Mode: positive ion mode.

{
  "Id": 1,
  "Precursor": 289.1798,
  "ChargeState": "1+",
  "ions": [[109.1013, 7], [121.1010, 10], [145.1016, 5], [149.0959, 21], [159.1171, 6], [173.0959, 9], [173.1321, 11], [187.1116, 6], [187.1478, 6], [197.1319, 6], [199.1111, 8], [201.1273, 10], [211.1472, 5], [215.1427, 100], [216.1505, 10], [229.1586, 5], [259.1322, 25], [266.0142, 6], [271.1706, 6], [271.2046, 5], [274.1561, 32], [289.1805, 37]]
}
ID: Ion formula C18H25O3+; adduct and structure open. Estimated probability 0.99. RT 18.6 min.
Peaks: 109.1013: C8H13+ loss of C10H12O3 | 121.1010: C9H13+ loss of C9H12O3 | 145.1016: C11H13+ loss of C7H12O3 | 149.0959: C10H13O+ loss of C8H12O2 | 159.1171: C12H15+ loss of C6H10O3 | 173.0959: C12H13O+ loss of C6H12O2 | 173.1321: C13H17+ loss of C5H8O3 | 187.1116: C13H15O+ loss of C5H10O2 | 187.1478: C14H19+ loss of C4H6O3 | 197.1319: C15H17+ loss of C3H8O3 | 199.1111: C14H15O+ loss of C4H10O2 | 201.1273: C14H17O+ loss of C4H8O2 | 211.1472: C16H19+ loss of C2H6O3 | 215.1427: C15H19O+ loss of C3H6O2 | 216.1505: C15H20O+• | 229.1586: C16H21O+ loss of C2H4O2 | 259.1322: C16H19O3+ loss of C2H6 | 274.1561: C17H22O3+• | 289.1805: C18H25O3+ precursor

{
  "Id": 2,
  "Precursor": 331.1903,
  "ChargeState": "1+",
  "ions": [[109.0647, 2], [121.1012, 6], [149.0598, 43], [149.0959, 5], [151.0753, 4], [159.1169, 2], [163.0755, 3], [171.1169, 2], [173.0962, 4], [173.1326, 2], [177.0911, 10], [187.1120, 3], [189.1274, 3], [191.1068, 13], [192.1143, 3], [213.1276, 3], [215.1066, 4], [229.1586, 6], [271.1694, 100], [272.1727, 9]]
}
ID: Ion formula C20H27O4+; adduct and structure open. Estimated probability 1.00. RT 18.6 min.
Peaks: 121.1012: C9H13+ | 149.0598: C9H9O2+ loss of C11H18O2 | 149.0959: C10H13O+ loss of C10H14O3 | 177.0911: C11H13O2+ loss of C9H14O2 | 191.1068: C12H15O2+ loss of C8H12O2 | 229.1586: C16H21O+ loss of C4H6O3 | 271.1694: C18H23O2+ loss of C2H4O2

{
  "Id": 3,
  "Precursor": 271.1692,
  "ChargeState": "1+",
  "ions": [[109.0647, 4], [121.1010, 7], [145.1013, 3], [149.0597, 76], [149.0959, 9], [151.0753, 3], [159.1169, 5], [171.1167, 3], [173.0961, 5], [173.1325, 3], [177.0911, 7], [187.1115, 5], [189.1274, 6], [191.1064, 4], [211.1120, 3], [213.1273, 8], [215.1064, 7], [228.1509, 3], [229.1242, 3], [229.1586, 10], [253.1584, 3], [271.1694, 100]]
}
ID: Ion formula C18H23O2+; adduct and structure open. Estimated probability 0.98. RT 18.7 min.
Peaks: 109.0647: C7H9O+ loss of C11H14O | 121.1010: C9H13+ loss of C9H10O2 | 145.1013: C11H13+ loss of C7H10O2 | 149.0597: C9H9O2+ loss of C9H14 | 149.0959: C10H13O+ loss of C8H10O | 151.0753: C9H11O2+ loss of C9H12 | 159.1169: C12H15+ loss of C6H8O2 | 171.1167: C13H15+ loss of C5H8O2 | 173.0961: C12H13O+ loss of C6H10O | 173.1325: C13H17+ loss of C5H6O2 | 177.0911: C11H13O2+ loss of C7H10 | 187.1115: C13H15O+ loss of C5H8O | 189.1274: C13H17O+ loss of C5H6O | 191.1064: C12H15O2+ loss of C6H8 | 211.1120: C15H15O+ loss of C3H8O | 213.1273: C15H17O+ loss of C3H6O | 215.1064: C14H15O2+ loss of C4H8 | 229.1586: C16H21O+ loss of C2H2O | 271.1694: C18H23O2+ precursor

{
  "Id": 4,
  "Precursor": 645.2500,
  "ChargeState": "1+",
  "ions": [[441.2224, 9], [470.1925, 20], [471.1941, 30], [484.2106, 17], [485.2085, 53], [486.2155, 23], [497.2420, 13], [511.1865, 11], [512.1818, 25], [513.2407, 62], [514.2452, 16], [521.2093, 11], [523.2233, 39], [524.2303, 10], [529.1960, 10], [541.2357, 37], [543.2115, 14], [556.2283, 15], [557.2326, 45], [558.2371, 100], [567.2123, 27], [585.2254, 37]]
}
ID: Unassigned. RT 18.7 min.

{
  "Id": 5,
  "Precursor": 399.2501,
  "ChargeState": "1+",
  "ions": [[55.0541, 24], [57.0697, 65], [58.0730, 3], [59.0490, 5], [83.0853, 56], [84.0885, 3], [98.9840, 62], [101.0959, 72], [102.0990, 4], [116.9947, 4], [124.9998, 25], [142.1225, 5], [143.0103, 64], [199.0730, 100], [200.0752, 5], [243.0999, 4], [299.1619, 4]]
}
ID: [M+H]+ of Tri(butoxyethyl)phosphate (C18H39O7P); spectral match. CCCCOCCOP(=O)(OCCOCCCC)OCCOCCCC. RT 18.9 min.
Peaks: 55.0541: C4H7+ | 57.0697: C4H9+ | 59.0490: C3H7O+ | 83.0853: C6H11+ | 98.9840: H4O4P+ | 101.0959: C6H13O+ | 124.9998: C2H6O4P+ | 143.0103: C2H8O5P+ | 199.0730: C6H16O5P+ | 299.1619: C12H28O6P+ loss of C6H12O

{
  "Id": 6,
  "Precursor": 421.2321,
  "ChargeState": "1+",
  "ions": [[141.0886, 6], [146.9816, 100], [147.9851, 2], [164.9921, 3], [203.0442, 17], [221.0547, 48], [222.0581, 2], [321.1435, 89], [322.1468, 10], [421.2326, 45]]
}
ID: Ion C18H39NaO7P+, likely [M+Na]+ of C18H39O7P; structure open. Likely class: Organic phosphoric acids and derivatives. Estimated probability 1.00. RT 18.9 min.
Peaks: 141.0886: C6H14NaO2+ | 146.9816: C2H5NaO4P+ | 203.0442: C6H13NaO4P+ | 221.0547: C6H15NaO5P+ | 321.1435: C12H27NaO6P+ loss of C6H12O | 421.2326: C18H39NaO7P+ precursor
Ranked candidates for C18H39O7P [M+Na]+: Tri(butoxyethyl)phosphate, CCCCOCCOP(=O)(OCCOCCCC)OCCOCCCC (17%) | other (83%)

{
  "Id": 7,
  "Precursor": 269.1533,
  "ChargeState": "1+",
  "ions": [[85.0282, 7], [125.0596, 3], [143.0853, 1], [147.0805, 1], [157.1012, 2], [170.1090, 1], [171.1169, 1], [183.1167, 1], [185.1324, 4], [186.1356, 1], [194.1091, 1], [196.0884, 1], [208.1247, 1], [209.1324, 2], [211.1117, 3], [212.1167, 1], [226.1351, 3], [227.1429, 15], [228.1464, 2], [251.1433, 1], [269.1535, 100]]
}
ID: Ion formula C18H21O2+; adduct and structure open. Estimated probability 0.99. RT 18.9 min.
Peaks: 85.0282: C4H5O2+ loss of C14H16 | 125.0596: C7H9O2+ loss of C11H12 | 147.0805: C10H11O+ loss of C8H10O | 157.1012: C12H13+ loss of C6H8O2 | 183.1167: C14H15+ loss of C4H6O2 | 185.1324: C14H17+ loss of C4H4O2 | 209.1324: C16H17+ loss of C2H4O2 | 211.1117: C15H15O+ loss of C3H6O | 226.1351: C16H18O+• | 227.1429: C16H19O+ loss of C2H2O | 251.1433: C18H19O+ loss of H2O | 269.1535: C18H21O2+ precursor

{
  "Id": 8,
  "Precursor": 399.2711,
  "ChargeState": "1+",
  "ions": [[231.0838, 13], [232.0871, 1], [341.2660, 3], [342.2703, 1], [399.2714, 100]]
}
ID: Ion C20H40NaO6+, likely [M+Na]+ of C20H40O6; structure open. Estimated probability 0.92. RT 19.2 min.
Peaks: 231.0838: C8H16NaO6+ loss of C12H24 | 341.2660: C18H38NaO4+ loss of C2H2O2 | 399.2714: C20H40NaO6+ precursor
Ranked candidates for C20H40O6 [M+Na]+: 2-[2-[2-(2-dodecoxyethoxy)ethoxy]ethoxy]acetic acid, CCCCCCCCCCCCOCCOCCOCCOCC(=O)O (12%) | other (88%)

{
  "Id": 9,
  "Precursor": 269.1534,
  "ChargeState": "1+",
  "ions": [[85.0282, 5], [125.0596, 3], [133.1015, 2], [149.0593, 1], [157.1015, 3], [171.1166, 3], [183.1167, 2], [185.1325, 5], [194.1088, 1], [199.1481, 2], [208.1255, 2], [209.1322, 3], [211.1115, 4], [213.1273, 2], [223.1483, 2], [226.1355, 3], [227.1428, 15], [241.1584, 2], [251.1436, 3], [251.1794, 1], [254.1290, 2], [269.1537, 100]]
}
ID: Ion formula C18H21O2+; adduct and structure open. Estimated probability 0.99. RT 19.3 min.
Peaks: 85.0282: C4H5O2+ loss of C14H16 | 125.0596: C7H9O2+ loss of C11H12 | 133.1015: C10H13+ loss of C8H8O2 | 149.0593: C9H9O2+ loss of C9H12 | 157.1015: C12H13+ loss of C6H8O2 | 171.1166: C13H15+ loss of C5H6O2 | 183.1167: C14H15+ loss of C4H6O2 | 185.1325: C14H17+ loss of C4H4O2 | 199.1481: C15H19+ loss of C3H2O2 | 209.1322: C16H17+ loss of C2H4O2 | 211.1115: C15H15O+ loss of C3H6O | 213.1273: C15H17O+ loss of C3H4O | 223.1483: C17H19+ loss of CH2O2 | 226.1355: C16H18O+• | 227.1428: C16H19O+ loss of C2H2O | 241.1584: C17H21O+ loss of CO | 251.1436: C18H19O+ loss of H2O | 254.1290: C17H18O2+• | 269.1537: C18H21O2+ precursor

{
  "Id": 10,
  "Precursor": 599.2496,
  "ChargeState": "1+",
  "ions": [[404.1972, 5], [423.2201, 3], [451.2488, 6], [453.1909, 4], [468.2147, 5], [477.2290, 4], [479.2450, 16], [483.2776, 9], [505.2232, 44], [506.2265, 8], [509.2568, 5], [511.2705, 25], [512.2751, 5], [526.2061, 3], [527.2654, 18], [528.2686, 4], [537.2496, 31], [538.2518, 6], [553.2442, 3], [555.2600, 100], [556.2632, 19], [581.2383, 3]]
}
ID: Ion C33H35N4O7+, likely [M+H]+ of C33H34N4O7; structure open. Estimated probability 0.96. RT 19.3 min.
Peaks: 404.1972: C24H26N3O3+ loss of C9H9NO4 | 451.2488: C29H31N4O+ loss of C4H4O6 | 505.2232: C31H29N4O3+ loss of C2H6O4 | 511.2705: C31H35N4O3+ loss of C2O4 | 527.2654: C31H35N4O4+ loss of C2O3 | 537.2496: C32H33N4O4+ loss of CH2O3 | 555.2600: C32H35N4O5+ loss of CO2

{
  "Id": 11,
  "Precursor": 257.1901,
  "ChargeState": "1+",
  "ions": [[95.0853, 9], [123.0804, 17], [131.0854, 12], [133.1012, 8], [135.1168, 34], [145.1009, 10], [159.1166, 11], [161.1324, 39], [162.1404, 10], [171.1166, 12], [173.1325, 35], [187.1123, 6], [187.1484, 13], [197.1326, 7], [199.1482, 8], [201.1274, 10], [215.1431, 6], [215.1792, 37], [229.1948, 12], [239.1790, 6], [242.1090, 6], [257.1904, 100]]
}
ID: Ion formula C18H25O+; adduct and structure open. Estimated probability 1.00. RT 19.3 min.
Peaks: 95.0853: C7H11+ loss of C11H14O | 123.0804: C8H11O+ loss of C10H14 | 131.0854: C10H11+ loss of C8H14O | 133.1012: C10H13+ loss of C8H12O | 135.1168: C10H15+ loss of C8H10O | 145.1009: C11H13+ loss of C7H12O | 159.1166: C12H15+ loss of C6H10O | 161.1324: C12H17+ loss of C6H8O | 162.1404: C12H18+• | 171.1166: C13H15+ loss of C5H10O | 173.1325: C13H17+ loss of C5H8O | 187.1123: C13H15O+ loss of C5H10 | 187.1484: C14H19+ loss of C4H6O | 197.1326: C15H17+ loss of C3H8O | 199.1482: C15H19+ loss of C3H6O | 201.1274: C14H17O+ loss of C4H8 | 215.1431: C15H19O+ loss of C3H6 | 215.1792: C16H23+ loss of C2H2O | 229.1948: C17H25+ loss of CO | 239.1790: C18H23+ loss of H2O | 257.1904: C18H25O+ precursor

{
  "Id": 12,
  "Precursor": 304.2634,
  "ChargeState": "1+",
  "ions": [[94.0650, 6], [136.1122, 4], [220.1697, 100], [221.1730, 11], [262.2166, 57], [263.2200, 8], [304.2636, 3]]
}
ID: Ion C20H34NO+, likely [M+H]+ of C20H33NO; structure open. Estimated probability 0.99. RT 19.4 min.
Peaks: 94.0650: C6H8N+ | 136.1122: C9H14N+ loss of C11H20O | 220.1697: C14H22NO+ loss of C6H12 | 262.2166: C17H28NO+ loss of C3H6 | 304.2636: C20H34NO+ precursor
Ranked candidates for C20H33NO [M+H]+: CCCCCCCC(=O)Nc1c(C(C)C)cccc1C(C)C (in silico) (16%) | other (84%)

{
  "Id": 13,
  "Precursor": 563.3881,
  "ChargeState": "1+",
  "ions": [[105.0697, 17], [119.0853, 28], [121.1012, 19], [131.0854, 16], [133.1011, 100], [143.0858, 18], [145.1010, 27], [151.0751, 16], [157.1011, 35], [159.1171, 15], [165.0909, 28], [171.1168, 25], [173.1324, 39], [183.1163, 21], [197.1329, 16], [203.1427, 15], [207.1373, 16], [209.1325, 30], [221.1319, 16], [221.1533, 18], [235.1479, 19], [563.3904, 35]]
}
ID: Ion C40H51O2+, likely [M+H]+ of C40H50O2; structure open. Estimated probability 0.77. RT 19.4 min.
Peaks: 105.0697: C8H9+ | 119.0853: C9H11+ | 121.1012: C9H13+ | 131.0854: C10H11+ | 133.1011: C10H13+ | 143.0858: C11H11+ | 145.1010: C11H13+ | 151.0751: C9H11O2+ | 157.1011: C12H13+ | 159.1171: C12H15+ | 165.0909: C10H13O2+ | 171.1168: C13H15+ | 173.1324: C13H17+ | 183.1163: C14H15+ | 197.1329: C15H17+ | 203.1427: C14H19O+ | 207.1373: C13H19O2+ | 209.1325: C16H17+ | 221.1319: C17H17+ | 221.1533: C14H21O2+ | 235.1479: C18H19+ | 563.3904: C40H51O2+ precursor

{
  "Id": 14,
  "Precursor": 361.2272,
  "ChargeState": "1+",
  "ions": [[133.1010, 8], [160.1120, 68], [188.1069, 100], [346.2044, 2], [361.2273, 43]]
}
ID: Ion C24H29N2O+, likely [M+H]+ of C24H28N2O; structure open. Estimated probability 0.96. RT 19.4 min.
Peaks: 133.1010: C10H13+ | 160.1120: C11H14N+ | 188.1069: C12H14NO+ loss of C12H15N | 361.2273: C24H29N2O+ precursor
Ranked candidates for C24H28N2O [M+H]+: CN1C(=CC2C(=O)C(C)(C)c3ccccc3N2C)C(C)(C)c2ccccc21 (26%) | CN1C2=CC3(OC2C(C)(C)c2ccccc21)N(C)c1ccccc1C3(C)C (11%) | CN(C)c1ccc(C=C2CCCC(=Cc3ccc(N(C)C)cc3)C2=O)cc1 (5%) | other (58%)

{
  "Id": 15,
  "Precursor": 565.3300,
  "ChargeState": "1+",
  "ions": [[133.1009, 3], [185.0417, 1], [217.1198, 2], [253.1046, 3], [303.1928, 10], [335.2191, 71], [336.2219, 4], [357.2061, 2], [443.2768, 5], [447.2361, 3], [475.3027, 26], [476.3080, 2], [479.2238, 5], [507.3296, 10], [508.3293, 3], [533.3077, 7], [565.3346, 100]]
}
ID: No annotation. RT 19.4 min.

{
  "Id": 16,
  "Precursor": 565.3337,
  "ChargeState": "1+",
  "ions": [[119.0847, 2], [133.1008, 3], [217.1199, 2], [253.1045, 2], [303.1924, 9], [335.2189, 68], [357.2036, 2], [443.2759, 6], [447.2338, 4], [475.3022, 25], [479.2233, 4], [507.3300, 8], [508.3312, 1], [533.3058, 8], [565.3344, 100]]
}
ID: Ion C29H50NaO9+, likely [M+Na]+ of C29H50O9; structure open. Estimated probability 0.93. RT 19.5 min.
Peaks: 133.1008: C10H13+ | 303.1924: C17H28NaO3+ | 335.2189: C18H32NaO4+ | 443.2759: C25H40NaO5+ loss of C4H10O4 | 447.2338: C23H36NaO7+ loss of C6H14O2 | 475.3022: C26H44NaO6+ loss of C3H6O3 | 479.2233: C23H36NaO9+ loss of C6H14 | 533.3058: C28H46NaO8+ loss of CH4O | 565.3344: C29H50NaO9+ precursor

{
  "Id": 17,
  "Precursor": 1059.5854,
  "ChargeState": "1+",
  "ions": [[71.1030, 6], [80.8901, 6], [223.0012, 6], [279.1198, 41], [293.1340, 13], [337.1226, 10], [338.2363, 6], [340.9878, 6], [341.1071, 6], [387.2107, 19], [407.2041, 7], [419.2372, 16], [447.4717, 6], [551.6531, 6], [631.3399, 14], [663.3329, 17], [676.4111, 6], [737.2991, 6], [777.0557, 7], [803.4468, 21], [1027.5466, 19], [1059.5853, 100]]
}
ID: No annotation. RT 19.5 min.

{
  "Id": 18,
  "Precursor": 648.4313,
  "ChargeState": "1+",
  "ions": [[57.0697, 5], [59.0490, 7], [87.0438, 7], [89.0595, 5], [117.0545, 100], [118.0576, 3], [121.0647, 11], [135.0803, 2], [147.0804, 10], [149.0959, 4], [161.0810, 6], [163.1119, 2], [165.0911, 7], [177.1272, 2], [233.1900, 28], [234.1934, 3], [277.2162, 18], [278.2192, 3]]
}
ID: Ion C33H62NO11+, likely [M+NH4]+ of C33H58O11; structure open. Estimated probability 1.00. RT 19.5 min.
Peaks: 57.0697: C4H9+ | 59.0490: C3H7O+ | 87.0438: C4H7O2+ | 89.0595: C4H9O2+ | 117.0545: C5H9O3+ | 121.0647: C8H9O+ | 147.0804: C10H11O+ | 149.0959: C10H13O+ | 161.0810: C7H13O4+ | 165.0911: C10H13O2+ | 233.1900: C16H25O+ | 277.2162: C18H29O2+
Ranked candidates for C33H58O11 [M+NH4]+: COC(=O)COCCOCCOCCOCCOCCOCCOCCOCCOc1ccc(C(C)(C)CC(C)(C)C)cc1 (in silico) (19%) | CCCCCCCCc1ccc(OCCOCCOCCOCCOCCOCCOCCOCCOCC(=O)OC)cc1 (4%) | other (77%)

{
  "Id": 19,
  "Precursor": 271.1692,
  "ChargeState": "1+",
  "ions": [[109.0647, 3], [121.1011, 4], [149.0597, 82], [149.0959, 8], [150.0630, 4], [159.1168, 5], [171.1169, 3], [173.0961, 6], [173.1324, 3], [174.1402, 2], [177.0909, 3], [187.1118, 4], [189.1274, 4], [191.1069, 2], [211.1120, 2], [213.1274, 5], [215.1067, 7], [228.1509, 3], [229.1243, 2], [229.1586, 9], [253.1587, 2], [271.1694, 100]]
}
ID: Ion formula C18H23O2+; adduct and structure open. Estimated probability 0.98. RT 19.6 min.
Peaks: 109.0647: C7H9O+ loss of C11H14O | 121.1011: C9H13+ loss of C9H10O2 | 149.0597: C9H9O2+ loss of C9H14 | 149.0959: C10H13O+ loss of C8H10O | 159.1168: C12H15+ loss of C6H8O2 | 173.0961: C12H13O+ loss of C6H10O | 187.1118: C13H15O+ loss of C5H8O | 189.1274: C13H17O+ loss of C5H6O | 213.1274: C15H17O+ loss of C3H6O | 215.1067: C14H15O2+ loss of C4H8 | 229.1586: C16H21O+ loss of C2H2O | 271.1694: C18H23O2+ precursor

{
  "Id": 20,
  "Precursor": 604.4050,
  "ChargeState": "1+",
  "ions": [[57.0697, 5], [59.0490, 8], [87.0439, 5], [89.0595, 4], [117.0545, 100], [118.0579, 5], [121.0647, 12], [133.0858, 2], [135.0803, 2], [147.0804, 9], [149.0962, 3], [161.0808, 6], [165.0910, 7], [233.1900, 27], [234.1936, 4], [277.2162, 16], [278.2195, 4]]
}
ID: Ion C31H58NO10+, likely [M+NH4]+ of C31H54O10; structure open. Likely class: Benzene and substituted derivatives. Estimated probability 1.00. RT 19.6 min.
Peaks: 57.0697: C4H9+ | 59.0490: C3H7O+ | 87.0439: C4H7O2+ | 117.0545: C5H9O3+ | 121.0647: C8H9O+ | 147.0804: C10H11O+ | 161.0808: C7H13O4+ | 165.0910: C10H13O2+ | 233.1900: C16H25O+ | 277.2162: C18H29O2+
Ranked candidates for C31H54O10 [M+NH4]+: COC(=O)COCCOCCOCCOCCOCCOCCOCCOc1ccc(C(C)(C)CC(C)(C)C)cc1 (in silico) (17%) | CCCCCCCCc1ccc(OCCOCCOCCOCCOCCOCCOCCOCC(=O)OC)cc1 (10%) | other (73%)

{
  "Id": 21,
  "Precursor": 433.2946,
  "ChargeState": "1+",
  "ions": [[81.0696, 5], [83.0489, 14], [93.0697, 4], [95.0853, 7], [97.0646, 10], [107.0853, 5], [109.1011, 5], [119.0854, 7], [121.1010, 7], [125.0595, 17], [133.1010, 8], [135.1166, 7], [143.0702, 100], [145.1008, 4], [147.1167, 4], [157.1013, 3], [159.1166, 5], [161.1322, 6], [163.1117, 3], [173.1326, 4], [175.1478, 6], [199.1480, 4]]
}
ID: Ion formula C26H41O5+; adduct and structure open. Estimated probability 1.00. RT 19.6 min.
Peaks: 81.0696: C6H9+ | 83.0489: C5H7O+ | 93.0697: C7H9+ | 95.0853: C7H11+ | 97.0646: C6H9O+ | 107.0853: C8H11+ | 109.1011: C8H13+ | 119.0854: C9H11+ | 121.1010: C9H13+ | 125.0595: C7H9O2+ | 133.1010: C10H13+ | 135.1166: C10H15+ | 143.0702: C7H11O3+ | 147.1167: C11H15+ | 159.1166: C12H15+ | 161.1322: C12H17+ | 175.1478: C13H19+ | 199.1480: C15H19+

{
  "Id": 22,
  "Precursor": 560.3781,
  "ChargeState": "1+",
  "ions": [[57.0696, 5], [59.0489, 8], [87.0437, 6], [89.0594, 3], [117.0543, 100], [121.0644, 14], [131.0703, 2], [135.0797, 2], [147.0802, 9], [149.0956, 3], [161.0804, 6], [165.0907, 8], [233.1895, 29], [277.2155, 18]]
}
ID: Ion C29H54NO9+, likely [M+NH4]+ of C29H50O9; structure open. Estimated probability 0.99. RT 19.6 min.
Peaks: 57.0696: C4H9+ | 59.0489: C3H7O+ | 87.0437: C4H7O2+ | 117.0543: C5H9O3+ | 121.0644: C8H9O+ | 147.0802: C10H11O+ | 161.0804: C7H13O4+ | 165.0907: C10H13O2+ | 233.1895: C16H25O+ | 277.2155: C18H29O2+
Ranked candidates for C29H50O9 [M+NH4]+: COC(=O)COCCOCCOCCOCCOCCOCCOc1ccc(C(C)(C)CC(C)(C)C)cc1 (in silico) (22%) | CCCCCCCCc1ccc(OCCOCCOCCOCCOCCOCCOCC(=O)OC)cc1 (4%) | other (74%)

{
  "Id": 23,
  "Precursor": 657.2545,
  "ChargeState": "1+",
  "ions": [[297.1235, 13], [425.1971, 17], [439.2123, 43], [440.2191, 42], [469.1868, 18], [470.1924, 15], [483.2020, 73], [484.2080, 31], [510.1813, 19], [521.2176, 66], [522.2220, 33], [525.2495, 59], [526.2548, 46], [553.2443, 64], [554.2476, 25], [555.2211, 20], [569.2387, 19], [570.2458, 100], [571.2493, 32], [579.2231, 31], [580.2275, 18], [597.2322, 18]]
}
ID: Ion C35H37N4O9+, likely [M+H]+ of C35H36N4O9; structure open. Likely class: Tetrapyrroles and derivatives. Estimated probability 0.96. RT 19.7 min.
Peaks: 297.1235: C17H17N2O3+ | 425.1971: C26H25N4O2+ | 469.1868: C27H25N4O4+ loss of C8H12O5 | 470.1924: C24H28N3O7+ loss of C11H9NO2 | 510.1813: C33H24N3O3+ loss of C2H13NO6 | 525.2495: C31H33N4O4+ loss of C4H4O5 | 553.2443: C32H33N4O5+ loss of C3H4O4 | 555.2211: C31H31N4O6+ loss of C4H6O3 | 569.2387: C32H33N4O6+ loss of C3H4O3 | 579.2231: C33H31N4O6+ loss of C2H6O3 | 580.2275: C30H34N3O9+ loss of C5H3N | 597.2322: C33H33N4O7+ loss of C2H4O2

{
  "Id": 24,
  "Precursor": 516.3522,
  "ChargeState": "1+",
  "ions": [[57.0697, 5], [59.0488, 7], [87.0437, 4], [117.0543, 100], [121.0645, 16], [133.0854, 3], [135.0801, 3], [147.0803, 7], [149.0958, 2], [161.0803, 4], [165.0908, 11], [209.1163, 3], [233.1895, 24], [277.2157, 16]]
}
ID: Ion C27H50NO8+, likely [M+NH4]+ of C27H46O8; structure open. Estimated probability 0.99. RT 19.7 min.
Peaks: 57.0697: C4H9+ | 59.0488: C3H7O+ | 87.0437: C4H7O2+ | 117.0543: C5H9O3+ | 121.0645: C8H9O+ | 147.0803: C10H11O+ | 161.0803: C7H13O4+ | 165.0908: C10H13O2+ | 233.1895: C16H25O+ | 277.2157: C18H29O2+
Ranked candidates for C27H46O8 [M+NH4]+: COC(=O)COCCOCCOCCOCCOCCOc1ccc(C(C)(C)CC(C)(C)C)cc1 (in silico) (23%) | other (77%)

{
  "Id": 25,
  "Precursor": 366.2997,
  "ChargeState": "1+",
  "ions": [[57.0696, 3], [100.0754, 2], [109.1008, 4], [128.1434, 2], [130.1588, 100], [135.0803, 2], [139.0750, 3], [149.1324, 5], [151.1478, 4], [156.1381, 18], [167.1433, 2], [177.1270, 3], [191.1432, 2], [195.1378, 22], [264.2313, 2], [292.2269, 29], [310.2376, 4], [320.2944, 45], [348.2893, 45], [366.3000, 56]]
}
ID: Ion C22H40NO3+, likely [M+H]+ of C22H39NO3; structure open. Estimated probability 0.91. RT 19.7 min.
Peaks: 130.1588: C8H20N+ | 149.1324: C11H17+ | 151.1478: C11H19+ | 156.1381: C9H18NO+ | 195.1378: C12H19O2+ loss of C10H21NO | 292.2269: C18H30NO2+ loss of C4H10O | 320.2944: C21H38NO+ loss of CH2O2 | 348.2893: C22H38NO2+ loss of H2O | 366.3000: C22H40NO3+ precursor

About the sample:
Source given for the study: environmental samples
Acquired on: Q Exactive
Preparation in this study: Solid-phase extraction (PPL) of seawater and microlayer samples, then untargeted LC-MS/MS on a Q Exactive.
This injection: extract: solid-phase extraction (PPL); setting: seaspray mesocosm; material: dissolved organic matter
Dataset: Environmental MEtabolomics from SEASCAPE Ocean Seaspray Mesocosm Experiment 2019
